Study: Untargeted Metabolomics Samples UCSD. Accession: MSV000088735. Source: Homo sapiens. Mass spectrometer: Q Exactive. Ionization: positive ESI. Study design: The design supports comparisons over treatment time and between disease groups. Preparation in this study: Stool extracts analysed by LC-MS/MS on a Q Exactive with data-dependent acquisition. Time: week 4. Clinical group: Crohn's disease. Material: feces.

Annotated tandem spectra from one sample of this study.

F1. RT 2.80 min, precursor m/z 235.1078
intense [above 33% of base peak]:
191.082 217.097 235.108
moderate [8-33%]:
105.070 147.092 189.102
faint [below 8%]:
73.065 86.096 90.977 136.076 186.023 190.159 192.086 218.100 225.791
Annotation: The ion is C12H15N2O3+. Confidence 1.00.
Peaks:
  m/z 235.108 precursor
  m/z 217.097 C12H13N2O2+ (H2O lost)
  m/z 191.082 C10H11N2O2+ (C2H4O lost)
  m/z 189.102 C11H13N2O+ (CH2O2 lost)
  m/z 147.092 C9H11N2+ (C3H4O3 lost)
  m/z 136.076 C8H10NO+ (C4H5NO2 lost)
  m/z 105.070 C8H9+
  m/z 73.065 C4H9O+

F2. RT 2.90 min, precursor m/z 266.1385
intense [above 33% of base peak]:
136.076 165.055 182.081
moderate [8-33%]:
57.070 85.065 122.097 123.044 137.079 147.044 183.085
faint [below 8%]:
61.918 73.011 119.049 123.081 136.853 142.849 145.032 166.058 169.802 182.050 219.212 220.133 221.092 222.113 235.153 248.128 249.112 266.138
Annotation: The ion is C14H20NO4+. Confidence 1.00.
Peaks:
  m/z 266.138 precursor
  m/z 220.133 C13H18NO2+ (CH2O2 lost)
  m/z 182.081 C9H12NO3+ (C5H8O lost)
  m/z 165.055 C9H9O3+
  m/z 147.044 C9H7O2+
  m/z 136.076 C8H10NO+
  m/z 123.044 C7H7O2+
  m/z 122.097 C8H12N+
  m/z 119.049 C8H7O+
  m/z 85.065 C5H9O+
  m/z 57.070 C4H9+

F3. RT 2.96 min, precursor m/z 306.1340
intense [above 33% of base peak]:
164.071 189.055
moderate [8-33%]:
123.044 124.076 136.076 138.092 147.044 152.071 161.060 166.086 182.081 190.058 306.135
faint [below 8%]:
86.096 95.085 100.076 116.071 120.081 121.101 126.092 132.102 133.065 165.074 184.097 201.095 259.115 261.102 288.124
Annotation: C16H20NO5+; most likely C16H19NO5 as [M+H]+. No structure assigned. Confidence 0.93.
Peaks:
  m/z 306.135 precursor
  m/z 288.124 C16H18NO4+ (H2O lost)
  m/z 189.055 C11H9O3+
  m/z 184.097 C9H14NO3+
  m/z 182.081 C9H12NO3+
  m/z 166.086 C9H12NO2+
  m/z 164.071 C9H10NO2+
  m/z 161.060 C10H9O2+
  m/z 152.071 C8H10NO2+
  m/z 147.044 C9H7O2+
  m/z 138.092 C8H12NO+
  m/z 136.076 C8H10NO+
  m/z 133.065 C9H9O+
  m/z 132.102 C6H14NO2+
  m/z 126.092 C7H12NO+
  m/z 124.076 C7H10NO+
  m/z 123.044 C7H7O2+
  m/z 121.101 C9H13+
  m/z 120.081 C8H10N+
  m/z 116.071 C5H10NO2+
  m/z 100.076 C5H10NO+
  m/z 95.085 C7H11+
  m/z 86.096 C5H12N+
Chance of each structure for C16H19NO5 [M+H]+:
  CC(C)C(NC(=O)C=CC=Cc1ccc(O)c(O)c1)C(=O)O (in silico), p=0.15
  CC(C)C(NC(=O)C=CC=Cc1cc(O)cc(O)c1)C(=O)O (in silico), p=0.06
  not listed, p=0.79

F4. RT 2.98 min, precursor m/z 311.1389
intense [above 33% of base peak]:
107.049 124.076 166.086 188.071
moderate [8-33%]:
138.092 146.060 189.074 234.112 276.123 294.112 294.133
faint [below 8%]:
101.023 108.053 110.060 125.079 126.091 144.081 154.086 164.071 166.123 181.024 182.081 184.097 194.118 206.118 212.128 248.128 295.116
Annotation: C18H19N2O3+; most likely C18H18N2O3 as [M+H]+. No structure assigned. Confidence 0.98.
Peaks:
  m/z 294.112 C18H16NO3+ (NH3 lost)
  m/z 234.112 C13H16NO3+ (C5H3N lost)
  m/z 206.118 C12H16NO2+
  m/z 188.071 C11H10NO2+
  m/z 166.086 C9H12NO2+
  m/z 154.086 C8H12NO2+
  m/z 146.060 C9H8NO+
  m/z 144.081 C10H10N+
  m/z 138.092 C8H12NO+
  m/z 126.091 C7H12NO+
  m/z 124.076 C7H10NO+
  m/z 110.060 C6H8NO+
  m/z 107.049 C7H7O+

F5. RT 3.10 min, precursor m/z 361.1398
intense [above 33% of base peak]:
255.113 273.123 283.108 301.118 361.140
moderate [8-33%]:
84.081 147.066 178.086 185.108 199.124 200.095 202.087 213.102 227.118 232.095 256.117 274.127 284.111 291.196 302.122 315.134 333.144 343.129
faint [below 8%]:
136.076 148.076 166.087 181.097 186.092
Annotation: C18H21N2O6+; most likely C18H20N2O6 as [M+H]+. No structure assigned. Confidence 0.94.
Peaks:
  m/z 361.140 precursor
  m/z 343.129 C18H19N2O5+ (H2O lost)
  m/z 333.144 C17H21N2O5+ (CO lost)
  m/z 315.134 C17H19N2O4+ (CH2O2 lost)
  m/z 301.118 C16H17N2O4+ (C2H4O2 lost)
  m/z 283.108 C16H15N2O3+ (C2H6O3 lost)
  m/z 273.123 C15H17N2O3+ (C3H4O3 lost)
  m/z 255.113 C15H15N2O2+
  m/z 227.118 C14H15N2O+
  m/z 213.102 C13H13N2O+
  m/z 202.087 C12H12NO2+
  m/z 200.095 C12H12N2O+•
  m/z 199.124 C13H15N2+
  m/z 186.092 C12H12NO+
  m/z 185.108 C12H13N2+
  m/z 181.097 C9H13N2O2+
  m/z 178.086 C10H12NO2+
  m/z 166.087 C9H12NO2+
  m/z 148.076 C9H10NO+
  m/z 147.066 C6H11O4+
  m/z 136.076 C8H10NO+
  m/z 84.081 C5H10N+
Chance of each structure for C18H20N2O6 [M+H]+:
  CC1=C(CCC(=O)O)C(=Cc2[nH]c(C=O)c(C)c2CCC(=O)O)NC1=O (in silico), p=0.09
  Cc1c(-c2[nH]c(C=O)c(CCC(=O)O)c2C)[nH]c(C=O)c1CCC(=O)O (in silico), p=0.03
  Cc1c(C=O)[nH]c(-c2[nH]c(C=O)c(C)c2CCC(=O)O)c1CCC(=O)O (in silico), p=0.03
  not listed, p=0.85

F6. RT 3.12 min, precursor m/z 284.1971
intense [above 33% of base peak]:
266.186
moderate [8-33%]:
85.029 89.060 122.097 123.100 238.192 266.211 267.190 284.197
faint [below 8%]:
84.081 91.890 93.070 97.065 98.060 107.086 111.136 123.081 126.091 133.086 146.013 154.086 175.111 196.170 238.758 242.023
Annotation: Ion formula probably C14H26N3O3+. Confidence 0.83.
Peaks:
  m/z 284.197 precursor
  m/z 266.186 C14H24N3O2+ (H2O lost)
  m/z 238.192 C13H24N3O+ (CH2O2 lost)
  m/z 196.170 C12H22NO+ (C2H4N2O2 lost)
  m/z 154.086 C8H12NO2+
  m/z 126.091 C7H12NO+
  m/z 123.081 C8H11O+
  m/z 122.097 C8H12N+
  m/z 107.086 C8H11+
  m/z 93.070 C7H9+
  m/z 85.029 C4H5O2+
  m/z 84.081 C5H10N+

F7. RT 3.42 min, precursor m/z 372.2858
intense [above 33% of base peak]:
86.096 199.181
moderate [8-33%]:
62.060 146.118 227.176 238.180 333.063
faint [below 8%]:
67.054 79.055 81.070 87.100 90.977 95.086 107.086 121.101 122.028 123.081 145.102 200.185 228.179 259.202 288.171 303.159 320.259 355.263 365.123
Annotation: C19H38N3O4+; most likely C19H37N3O4 as [M+H]+. No structure assigned. Confidence 0.95.
Peaks:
  m/z 259.202 C13H27N2O3+
  m/z 238.180 C14H24NO2+
  m/z 227.176 C12H23N2O2+
  m/z 199.181 C11H23N2O+
  m/z 146.118 C7H16NO2+
  m/z 86.096 C5H12N+
  m/z 62.060 C2H8NO+

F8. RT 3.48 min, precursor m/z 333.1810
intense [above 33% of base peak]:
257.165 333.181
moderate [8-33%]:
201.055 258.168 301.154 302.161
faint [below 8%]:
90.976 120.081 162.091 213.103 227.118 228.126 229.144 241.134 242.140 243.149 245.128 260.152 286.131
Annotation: C18H25N2O4+; most likely C18H24N2O4 as [M+H]+. No structure assigned. Confidence 0.96.
Peaks:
  m/z 333.181 precursor
  m/z 301.154 C17H21N2O3+ (CH4O lost)
  m/z 257.165 C16H21N2O+ (C2H4O3 lost)
  m/z 245.128 C14H17N2O2+ (C4H8O2 lost)
  m/z 201.055 C12H9O3+
  m/z 162.091 C10H12NO+
  m/z 120.081 C8H10N+
